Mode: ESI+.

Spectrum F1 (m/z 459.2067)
55.0542(920)(C4H7+) 70.0648(6724)(C4H8N+) 72.0804(10000)(C4H10N+) 84.0439(2566)(C4H6NO+) 84.0803(1499)(C5H10N+) 86.0959(2998)(C5H12N+) 88.0388(641)(C3H6NO2+) 102.0544(2056)(C4H8NO2+) 116.0700(9497)(C5H10NO2+) 117.0733(803) 129.1013(1157)(C6H13N2O+) 181.0598(2064)(C8H9N2O3+) 199.0703(2097)(C8H11N2O4+) 215.1378(1079)(C10H19N2O3+) 217.0807(1274)(C8H13N2O5+) 227.0647(1727)(C9H11N2O5+) 229.1531(1527)(C11H21N2O3+) 230.1566(1449) 245.0752(5190)(C9H13N2O6+) 298.1378(1403)(C13H20N3O5+) 326.1328(700)(C14H20N3O6+) 344.1428(2003)(C14H22N3O7+)
What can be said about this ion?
Ion C19H31N4O9+, likely [M+H]+ of C19H30N4O9; structure open. RT 3.4 min.
Chance of each structure for C19H30N4O9 [M+H]+: CC(C)C(NC(=O)C(CC(=O)O)NC(=O)C(N)CCC(=O)O)C(=O)N1CCCC1C(=O)O (in silico): 0.18 | other: 0.82

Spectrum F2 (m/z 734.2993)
56.0494(463)(C3H6N+) 60.0442(453)(C2H6NO+) 70.0648(9326)(C4H8N+) 84.0439(1160)(C4H6NO+) 84.0803(8496)(C5H10N+) 88.0388(1003)(C3H6NO2+) 102.0544(320) 127.0858(303) 129.1015(10000)(C6H13N2O+) 141.1016(302) 185.0908(408)(C8H13N2O3+) 209.0907(572)(C10H13N2O3+) 213.0858(473)(C9H13N2O4+) 226.1172(1947)(C10H16N3O3+) 244.1275(1039)(C10H18N3O4+) 355.1582(424) 362.1355(807) 373.1694(494) 734.2968(4543)(precursor)
Which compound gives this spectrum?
Ion formula C29H48N7O13S+; adduct and structure open. Likely class: Polypeptides. RT 3.4 min.

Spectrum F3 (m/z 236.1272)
70.0648(625)(C4H8N+) 87.0674(684) 103.0537(526)(C8H7+) 118.0645(384) 119.0723(5327)(C8H9N+•) 120.0801(853)(C8H10N+) 172.1111(1282)(C12H14N+ loss of CH2O2 + H2O) 190.1215(10000)(C12H16NO+ loss of CH2O2) 236.1266(3074)(precursor)
Which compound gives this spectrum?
Ion C13H18NO3+, likely [M+H]+ of C13H17NO3; structure open. Likely class: Carboxylic acids and derivatives. RT 3.4 min.
Chance of each structure for C13H17NO3 [M+H]+: CC(=O)C(C)NC(Cc1ccccc1)C(=O)O (in silico): 0.19 | other: 0.81

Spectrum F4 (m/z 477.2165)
56.0495(1105)(C3H6N+) 60.0442(5024)(C2H6NO+) 70.0648(3462)(C4H8N+) 74.0596(1351)(C3H8NO+) 84.0439(10000)(C4H6NO+) 84.0803(1653)(C5H10N+) 86.0959(7466)(C5H12N+) 102.0544(5273)(C4H8NO2+) 126.0545(893)(C6H8NO2+) 129.0651(1372)(C5H9N2O2+) 132.1012(3608)(C6H14NO2+) 167.0804(1311)(C8H11N2O2+) 173.1273(1426)(C8H17N2O2+) 195.0751(1033)(C9H11N2O3+) 201.1221(931)(C9H17N2O3+) 219.1326(5298)(C9H19N2O4+) 231.0963(2286)(C9H15N2O5+) 241.0803(1639)(C10H13N2O5+) 259.0910(1798)(C10H15N2O6+) 328.1115(1675)(C13H18N3O7+) 395.1895(1112) 441.1934(1011)(C19H29N4O8+ loss of 2 H2O)
Identity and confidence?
Ion C19H33N4O10+, likely [M+H]+ of C19H32N4O10; structure open. RT 3.4 min.

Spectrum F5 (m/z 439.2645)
70.0648(651)(C4H8N+) 83.0599(1057)(C4H7N2+) 124.0863(10000)(C6H10N3+) 136.0862(614)(C7H10N3+) 152.0809(441)(C7H10N3O+) 181.1074(657)(C8H13N4O+) 209.1021(1749)(C9H13N4O2+) 304.1747(325) 322.1850(568)(C15H24N5O3+) 421.2530(333) 439.2634(3652)(precursor)
What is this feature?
Ion C20H35N6O5+, likely [M+H]+ of C20H34N6O5; structure open. RT 3.4 min.

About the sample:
Source: Homo sapiens
Acquired on: Q Exactive
Treatment: before Trikafta
Clinical group: cystic fibrosis
Data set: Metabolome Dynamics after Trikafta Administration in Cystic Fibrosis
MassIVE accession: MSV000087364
